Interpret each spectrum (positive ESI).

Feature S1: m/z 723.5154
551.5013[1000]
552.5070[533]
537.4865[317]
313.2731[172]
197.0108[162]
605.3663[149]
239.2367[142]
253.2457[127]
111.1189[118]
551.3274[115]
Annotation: Best ion formula, uncertain: C38H76O10P+. Retention 9.2 min.
Fragment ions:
  537.4865: C34H65O4+
  313.2731: C19H37O3+
  239.2367: C16H31O+

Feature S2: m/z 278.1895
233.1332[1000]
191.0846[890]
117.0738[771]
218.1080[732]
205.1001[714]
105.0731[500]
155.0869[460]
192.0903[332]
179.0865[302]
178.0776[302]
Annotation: The ion is C20H24N+. Estimated probability 1.00. Retention 4.9 min.
Fragment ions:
  233.1332: C18H17+ (C2H7N lost)
  205.1001: C16H13+ (C4H11N lost)
  191.0846: C15H11+ (C5H13N lost)
  179.0865: C14H11+ (C6H13N lost)
  155.0869: C12H11+

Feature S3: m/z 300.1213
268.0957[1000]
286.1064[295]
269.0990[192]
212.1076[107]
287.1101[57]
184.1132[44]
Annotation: Likely formula C17H17NO4 ([M+H]+, ion C17H18NO4+). Estimated probability 1.00. Retention 4.8 min.
Fragment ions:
  286.1064: C16H16NO4+ (CH2 lost)
  268.0957: C16H14NO3+ (CH4O lost)
  212.1076: C14H14NO+ (C3H4O3 lost)
  184.1132: C13H14N+
Possible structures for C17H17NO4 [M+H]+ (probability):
  COC(=O)c1cc2cc3c4c(c2oc1=O)CCCN4CCC3 (in silico) 0.20
  none of these 0.80

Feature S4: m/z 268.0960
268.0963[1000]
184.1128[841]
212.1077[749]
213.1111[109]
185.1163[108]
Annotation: The ion is C16H14NO3+. Estimated probability 0.99. Retention 4.8 min.
Fragment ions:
  268.0963: precursor
  212.1077: C14H14NO+ (C2O2 lost)
  184.1128: C13H14N+ (C3O3 lost)
Possible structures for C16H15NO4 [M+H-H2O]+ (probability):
  Coumarin 343, O=C(O)c1cc2cc3c4c(c2oc1=O)CCCN4CCC3 0.30
  none of these 0.70

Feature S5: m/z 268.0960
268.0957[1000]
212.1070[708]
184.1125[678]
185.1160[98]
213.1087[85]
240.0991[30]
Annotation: The ion is C16H14NO3+. Estimated probability 0.99. Retention 5.2 min.
Fragment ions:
  268.0957: precursor
  212.1070: C14H14NO+ (C2O2 lost)
  184.1125: C13H14N+ (C3O3 lost)
Possible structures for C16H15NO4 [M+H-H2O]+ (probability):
  Coumarin 343, O=C(O)c1cc2cc3c4c(c2oc1=O)CCCN4CCC3 0.30
  none of these 0.70

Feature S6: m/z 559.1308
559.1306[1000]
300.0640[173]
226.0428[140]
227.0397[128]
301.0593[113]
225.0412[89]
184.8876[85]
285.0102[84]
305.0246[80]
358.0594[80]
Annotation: No confident match or formula. Retention 7.7 min.

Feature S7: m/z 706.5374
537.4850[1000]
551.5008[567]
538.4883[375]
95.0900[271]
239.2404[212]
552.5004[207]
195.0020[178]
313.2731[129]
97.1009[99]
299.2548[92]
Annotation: The ion is C38H77NO8P+. Estimated probability 0.98. Retention 8.1 min.
Fragment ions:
  552.5004: C34H66NO4+
  313.2731: C19H37O3+
  97.1009: C7H13+

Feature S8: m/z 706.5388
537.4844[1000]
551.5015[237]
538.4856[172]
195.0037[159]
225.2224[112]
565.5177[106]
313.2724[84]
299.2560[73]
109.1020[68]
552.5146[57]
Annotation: The ion is C38H77NO8P+. Estimated probability 0.98. Retention 7.5 min.
Fragment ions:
  565.5177: C36H69O4+
  313.2724: C19H37O3+
  225.2224: C15H29O+
  109.1020: C8H13+

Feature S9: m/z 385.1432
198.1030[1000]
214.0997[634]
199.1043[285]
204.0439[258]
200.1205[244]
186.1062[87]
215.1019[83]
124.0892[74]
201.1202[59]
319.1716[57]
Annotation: Likely formula C18H20N6O2S ([M+H]+, ion C18H21N6O2S+). Estimated probability 0.94. Retention 4.2 min.
Fragment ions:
  186.1062: C8H16N3S+
Possible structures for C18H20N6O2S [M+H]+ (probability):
  Cc1cc(C)nc(Nc2ccc(S(=O)(=O)Nc3nc(C)cc(C)n3)cc2)n1 (in silico) 0.23
  none of these 0.77

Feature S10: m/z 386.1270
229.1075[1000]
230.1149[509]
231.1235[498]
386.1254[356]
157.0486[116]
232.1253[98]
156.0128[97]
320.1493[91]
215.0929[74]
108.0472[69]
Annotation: Likely formula C18H19N5O3S ([M+H]+, ion C18H20N5O3S+). Likely class: Benzene and substituted derivatives. Estimated probability 0.96. Retention 5.0 min.
Fragment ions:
  386.1254: precursor
  320.1493: C18H18N5O+ (H2O2S lost)
  231.1235: C12H15N4O+
  229.1075: C12H13N4O+
  215.0929: C11H11N4O+
  156.0128: C6H6NO2S+
  108.0472: C3H10NOS+
Possible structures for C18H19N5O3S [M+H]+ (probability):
  Nc1ccc(S(=O)(=O)Nc2nc3ccccc3nc2N2CCOCC2)cc1 0.11
  none of these 0.89

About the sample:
Mass spectrometer: maXis
Run type: pooled QC
Dataset: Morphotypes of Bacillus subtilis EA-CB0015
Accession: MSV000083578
